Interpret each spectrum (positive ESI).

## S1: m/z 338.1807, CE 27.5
60.045 (44, C2H6NO+), 67.055 (20, C5H7+), 69.945 (13), 70.066 (17, C4H8N+), 71.050 (56, C4H7O+), 79.055 (14, C6H7+), 81.034 (26, C5H5O+), 81.071 (21, C6H9+), 84.081 (14, C5H10N+), 85.029 (17, C4H5O2+), 85.065 (13, C5H9O+), 93.070 (20, C7H9+), 95.086 (29, C7H11+), 98.060 (14, C5H8NO+), 99.044 (42, C5H7O2+), 109.028 (11, C6H5O2+), 111.080 (11, C7H11O+), 120.081 (11, C8H10N+), 122.097 (17, C8H12N+), 123.081 (63, C8H11O+), 127.039 (12, C6H7O3+), 128.107 (14, C7H14NO+), 140.071 (20, C7H10NO2+), 140.107 (100, C8H14NO+), 141.091 (23, C8H13O2+), 144.066 (28, C6H10NO3+), 147.044 (30, C9H7O2+), 158.117 (14, C8H16NO2+), 168.066 (22, C8H10NO3+), 176.070 (15, C10H10NO2+), 186.076 (15), 266.138 (16, C14H20NO4+), 284.149 (44, C14H22NO5+), 302.160 (75, C14H24NO6+), 320.170 (81, C14H26NO7+), 338.182 (22, precursor)
Assignment: Ion formula C14H28NO8+; adduct and structure open. (p = 0.98).

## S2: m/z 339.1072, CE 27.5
69.880 (2), 91.055 (9, C7H7+), 119.049 (25, C8H7O+), 147.044 (100, C9H7O2+)
Assignment: Ion formula C16H19O8+; adduct and structure open. (p = 1.00).

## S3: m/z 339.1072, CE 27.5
69.034 (3), 91.055 (13, C7H7+), 119.049 (25, C8H7O+), 147.044 (100, C9H7O2+), 148.048 (2), 177.054 (3)
Assignment: Ion formula C16H19O8+; adduct and structure open. (p = 1.00).

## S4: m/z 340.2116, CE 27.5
55.055 (15, C4H7+), 67.055 (4, C5H7+), 69.071 (9, C5H9+), 70.066 (3), 81.070 (5, C6H9+), 82.066 (22, C5H8N+), 83.050 (10, C5H7O+), 85.065 (2), 86.061 (14, C4H8NO+), 93.070 (3), 95.086 (2), 96.081 (7, C6H10N+), 98.097 (8, C6H12N+), 99.045 (5, C5H7O2+), 101.061 (3), 107.086 (2), 109.065 (3), 110.060 (15, C6H8NO+), 111.044 (7, C6H7O2+), 116.107 (5, C6H14NO+), 124.076 (6, C7H10NO+), 126.091 (11, C7H12NO+), 128.071 (2), 137.060 (4, C8H9O2+), 142.086 (11, C7H12NO2+), 154.086 (100, C8H12NO2+), 155.070 (3), 166.086 (3), 169.123 (9, C10H17O2+), 172.097 (82, C8H14NO3+), 173.081 (6, C8H13O4+), 212.164 (51, C12H22NO2+), 226.143 (6, C12H20NO3+), 279.159 (5, C16H23O4+), 322.201 (11, C18H28NO4+), 340.212 (67, precursor)
Assignment: Ion formula C18H30NO5+; adduct and structure open. (p = 0.99).

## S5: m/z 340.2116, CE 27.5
55.055 (11, C4H7+), 67.055 (3), 69.034 (3), 69.071 (9, C5H9+), 81.071 (5, C6H9+), 82.066 (23, C5H8N+), 83.050 (9, C5H7O+), 86.061 (14, C4H8NO+), 93.070 (3), 96.081 (7, C6H10N+), 98.097 (7, C6H12N+), 99.044 (6, C5H7O2+), 101.060 (5, C5H9O2+), 110.060 (15, C6H8NO+), 111.044 (7, C6H7O2+), 116.107 (5, C6H14NO+), 124.076 (5, C7H10NO+), 126.091 (11, C7H12NO+), 129.055 (3), 136.075 (3), 137.059 (3), 142.086 (12, C7H12NO2+), 151.112 (3), 154.086 (100, C8H12NO2+), 169.122 (10, C10H17O2+), 172.097 (81, C8H14NO3+), 173.081 (8, C8H13O4+), 178.050 (3), 187.075 (3), 194.154 (4, C12H20NO+), 212.164 (50, C12H22NO2+), 226.144 (4), 279.160 (6, C16H23O4+), 309.111 (3), 322.201 (13, C18H28NO4+), 340.212 (81, precursor)
Assignment: Ion formula C18H30NO5+; adduct and structure open. (p = 0.99).

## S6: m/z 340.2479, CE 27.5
55.055 (21, C4H7+), 57.034 (8, C3H5O+), 67.055 (58, C5H7+), 69.034 (7, C4H5O+), 69.071 (18, C5H9+), 70.103 (8), 79.055 (29, C6H7+), 81.071 (54, C6H9+), 83.050 (21, C5H7O+), 83.086 (9, C6H11+), 85.066 (7, C5H9O+), 91.055 (36, C7H7+), 93.070 (31, C7H9+), 95.049 (9, C6H7O+), 95.086 (19, C7H11+), 100.112 (6), 105.070 (50, C8H9+), 107.086 (40, C8H11+), 109.101 (58, C8H13+), 119.086 (9, C9H11+), 121.101 (7, C9H13+), 123.081 (5, C8H11O+), 123.117 (16, C9H15+), 131.085 (6, C10H11+), 133.065 (7, C9H9O+), 133.101 (100, C10H13+), 151.112 (98, C10H15O+), 161.096 (6, C11H13O+), 177.092 (6, C11H13O2+), 179.107 (15, C11H15O2+), 183.138 (27, C11H19O2+), 273.184 (8), 281.268 (5), 291.193 (8), 298.294 (11), 305.213 (6)
Assignment: C19H34NO4+; most likely C19H30O4 as [M+NH4]+. No structure assigned. (p = 0.96).

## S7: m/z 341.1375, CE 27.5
55.055 (6, C4H7+), 61.029 (6, C2H5O2+), 67.055 (8, C5H7+), 69.034 (7, C4H5O+), 70.066 (5), 79.055 (6, C6H7+), 81.071 (12, C6H9+), 85.029 (5, C4H5O2+), 91.055 (14, C7H7+), 93.071 (8, C7H9+), 95.086 (7, C7H11+), 105.070 (8, C8H9+), 107.050 (6, C7H7O+), 119.086 (12, C9H11+), 122.037 (8), 129.070 (6, C10H9+), 137.060 (100, C8H9O2+), 147.044 (6, C9H7O2+), 147.081 (8, C10H11O+), 154.086 (9), 155.089 (7), 160.052 (5), 161.060 (9, C10H9O2+), 172.097 (7), 175.075 (65, C11H11O2+), 177.091 (6, C11H13O2+), 187.076 (7, C12H11O2+), 189.091 (6, C12H13O2+), 191.085 (5, C15H11+), 219.082 (7, C16H11O+), 251.107 (10, C17H15O2+), 279.101 (8), 283.062 (6), 311.127 (7), 323.127 (7, C20H19O4+), 341.139 (12, precursor)
Assignment: Ion formula C20H21O5+; adduct and structure open. (p = 1.00).
Ranked candidates for C20H22O6 [M+H-H2O]+: Dehydrodiconiferyl alcohol, COc1cc(C2Oc3c(OC)cc(C=CCO)cc3C2CO)ccc1O: 0.29; COc1cc(C2Oc3cc(C=CCO)cc(OC)c3C2CO)ccc1O: 0.06; something else: 0.65

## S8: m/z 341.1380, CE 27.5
79.055 (8, C6H7+), 81.071 (11, C6H9+), 91.055 (11, C7H7+), 95.086 (8, C7H11+), 100.113 (21), 105.070 (11, C8H9+), 107.050 (9, C7H7O+), 122.036 (8), 129.070 (22, C10H9+), 137.060 (100, C8H9O2+), 159.080 (8, C11H11O+), 161.060 (9, C10H9O2+), 167.070 (14, C9H11O3+), 175.075 (24, C11H11O2+), 187.075 (47, C12H11O2+), 189.091 (12, C12H13O2+), 203.086 (12, C16H11+), 211.075 (19, C14H11O2+), 217.086 (11, C13H13O3+), 219.080 (11, C16H11O+), 231.080 (15, C17H11O+), 239.070 (13, C15H11O3+), 240.078 (9), 248.083 (21, C17H12O2+•), 249.091 (12, C17H13O2+), 263.106 (16, C18H15O2+), 271.096 (31, C16H15O4+), 276.077 (10), 277.086 (13, C18H13O3+), 279.101 (11), 281.116 (19), 291.101 (42, C19H15O3+), 309.111 (20), 311.129 (8, C19H19O4+), 323.127 (20), 341.135 (24, precursor)
Assignment: Ion formula C20H21O5+; adduct and structure open. (p = 1.00).

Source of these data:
Organism listed for the study: Vachellia farnesiana
Acquired on: Q Exactive
Study: Reference metabolome of Vachellia farnesiana, several tissues, redundant spectra removed
